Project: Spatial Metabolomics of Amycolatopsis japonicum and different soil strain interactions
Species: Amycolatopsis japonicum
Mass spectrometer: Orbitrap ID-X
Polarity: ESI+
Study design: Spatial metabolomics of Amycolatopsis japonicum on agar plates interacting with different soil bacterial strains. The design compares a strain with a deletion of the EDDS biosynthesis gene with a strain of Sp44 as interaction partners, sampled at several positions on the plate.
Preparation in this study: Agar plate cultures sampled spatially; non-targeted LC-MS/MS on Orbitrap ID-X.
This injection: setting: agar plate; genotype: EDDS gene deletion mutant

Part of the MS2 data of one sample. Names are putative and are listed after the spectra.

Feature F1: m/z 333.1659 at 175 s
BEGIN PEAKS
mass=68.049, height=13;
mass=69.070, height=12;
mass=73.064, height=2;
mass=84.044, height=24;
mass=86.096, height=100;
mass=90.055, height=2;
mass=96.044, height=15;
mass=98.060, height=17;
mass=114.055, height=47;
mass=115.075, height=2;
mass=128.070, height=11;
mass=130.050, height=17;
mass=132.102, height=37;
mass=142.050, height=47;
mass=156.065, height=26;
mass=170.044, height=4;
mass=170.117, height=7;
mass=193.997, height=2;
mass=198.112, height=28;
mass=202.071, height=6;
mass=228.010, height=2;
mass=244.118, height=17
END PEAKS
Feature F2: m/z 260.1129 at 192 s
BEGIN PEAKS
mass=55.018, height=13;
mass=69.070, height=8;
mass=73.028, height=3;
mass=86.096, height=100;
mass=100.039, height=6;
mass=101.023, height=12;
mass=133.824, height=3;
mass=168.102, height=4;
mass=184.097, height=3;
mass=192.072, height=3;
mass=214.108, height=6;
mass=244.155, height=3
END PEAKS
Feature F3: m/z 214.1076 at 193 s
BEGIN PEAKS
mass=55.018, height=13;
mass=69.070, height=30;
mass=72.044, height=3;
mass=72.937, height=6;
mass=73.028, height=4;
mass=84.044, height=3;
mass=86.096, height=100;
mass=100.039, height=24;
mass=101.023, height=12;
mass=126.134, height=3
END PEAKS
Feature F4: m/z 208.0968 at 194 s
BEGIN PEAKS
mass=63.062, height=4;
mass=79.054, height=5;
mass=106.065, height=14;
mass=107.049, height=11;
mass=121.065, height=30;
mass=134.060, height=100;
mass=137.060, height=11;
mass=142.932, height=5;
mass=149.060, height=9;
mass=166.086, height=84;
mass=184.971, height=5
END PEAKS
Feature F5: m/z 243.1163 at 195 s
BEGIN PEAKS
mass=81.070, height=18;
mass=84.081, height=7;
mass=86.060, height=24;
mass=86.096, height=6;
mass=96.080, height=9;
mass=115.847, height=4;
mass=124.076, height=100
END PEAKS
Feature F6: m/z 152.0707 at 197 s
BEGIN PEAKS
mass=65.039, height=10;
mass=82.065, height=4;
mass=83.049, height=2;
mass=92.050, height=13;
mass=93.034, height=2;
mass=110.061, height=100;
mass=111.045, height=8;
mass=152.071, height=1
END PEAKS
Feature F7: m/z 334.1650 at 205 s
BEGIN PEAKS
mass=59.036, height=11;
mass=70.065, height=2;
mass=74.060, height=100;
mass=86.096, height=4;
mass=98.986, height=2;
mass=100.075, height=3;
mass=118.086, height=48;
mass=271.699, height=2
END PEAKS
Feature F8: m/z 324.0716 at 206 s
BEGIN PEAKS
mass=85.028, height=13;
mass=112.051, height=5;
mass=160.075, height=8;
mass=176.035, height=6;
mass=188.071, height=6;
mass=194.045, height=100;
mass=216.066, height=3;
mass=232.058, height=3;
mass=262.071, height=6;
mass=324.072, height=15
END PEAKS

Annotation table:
F1 (333.1659): Likely formula C14H24N2O7 ([M+H]+, ion C14H25N2O7+). Class: Carboxylic acids and derivatives.
Fragment ions: 244.118 = C11H18NO5+ loss of C3H7NO2; 202.071 = C8H12NO5+; 198.112 = C10H16NO3+; 170.117 = C9H16NO2+; 156.065 = C7H10NO3+; 142.050 = C6H8NO3+; 132.102 = C6H14NO2+; 130.050 = C5H8NO3+; 128.070 = C6H10NO2+; 114.055 = C5H8NO2+; 98.060 = C5H8NO+; 96.044 = C5H6NO+; 86.096 = C5H12N+; 84.044 = C4H6NO+; 69.070 = C5H9+; 68.049 = C4H6N+
F2 (260.1129): Likely formula C11H17NO6 ([M+H]+, ion C11H18NO6+). Class: Carboxylic acids and derivatives.
Fragment ions: 214.108 = C10H16NO4+ loss of CH2O2; 168.102 = C9H14NO2+ loss of C2H4O4; 101.023 = C4H5O3+; 100.039 = C4H6NO2+; 86.096 = C5H12N+; 69.070 = C5H9+; 55.018 = C3H3O+
F3 (214.1076): Ion formula C10H16NO4+; adduct and structure open. Class: Carboxylic acids and derivatives. (p = 1.00).
Fragment ions: 101.023 = C4H5O3+; 100.039 = C4H6NO2+; 86.096 = C5H12N+; 69.070 = C5H9+; 55.018 = C3H3O+
F4 (208.0968): Ion formula C11H14NO3+; adduct and structure open. (p = 1.00).
Fragment ions: 166.086 = C9H12NO2+ loss of C2H2O; 149.060 = C9H9O2+ loss of C2H5NO; 137.060 = C8H9O2+ loss of C3H5NO; 134.060 = C8H8NO+ loss of C3H6O2; 121.065 = C8H9O+ loss of C3H5NO2; 107.049 = C7H7O+; 106.065 = C7H8N+; 79.054 = C6H7+
F5 (243.1163): Likely formula C11H18N2O2S ([M+H]+, ion C11H19N2O2S+). (p = 0.85).
Fragment ions: 124.076 = C7H10NO+; 96.080 = C6H10N+; 86.096 = C5H12N+; 86.060 = C4H8NO+; 84.081 = C5H10N+; 81.070 = C6H9+
F6 (152.0707): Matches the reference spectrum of Acetaminophen. Formula C8H9NO2, ion [M+H]+, structure CC(=O)Nc1ccc(O)cc1. The spectrum does not separate it from 3-Acetamidophenol (CC(=O)Nc1cccc(O)c1). Compound class: Phenols.
Fragment ions: 152.071 = precursor; 111.045 = C6H7O2+ loss of C2H3N; 110.061 = C6H8NO+ loss of C2H2O; 93.034 = C6H5O+ loss of C2H5NO; 92.050 = C6H6N+ loss of C2H4O2; 82.065 = C5H8N+ loss of C3H2O2; 65.039 = C5H5+ loss of C3H5NO2
F7 (334.1650): Best ion formula, uncertain: C18H24NO5+. (p = 0.87).
Fragment ions: 118.086 = C5H12NO2+; 86.096 = C5H12N+; 74.060 = C3H8NO+
F8 (324.0716): Likely formula C14H13NO8 ([M+H]+, ion C14H14NO8+). (p = 0.89).
Candidates for C14H13NO8 [M+H]+, with the chance of each: O=C(O)CCC(C(=O)O)N1Cc2c(C(=O)O)cc(O)cc2C1=O (in silico): 0.21; other: 0.79
Fragment ions: 324.072 = precursor; 262.071 = C13H12NO5+ loss of CH2O3; 194.045 = C9H8NO4+; 188.071 = C11H10NO2+; 176.035 = C9H6NO3+; 160.075 = C10H10NO+; 85.028 = C4H5O2+
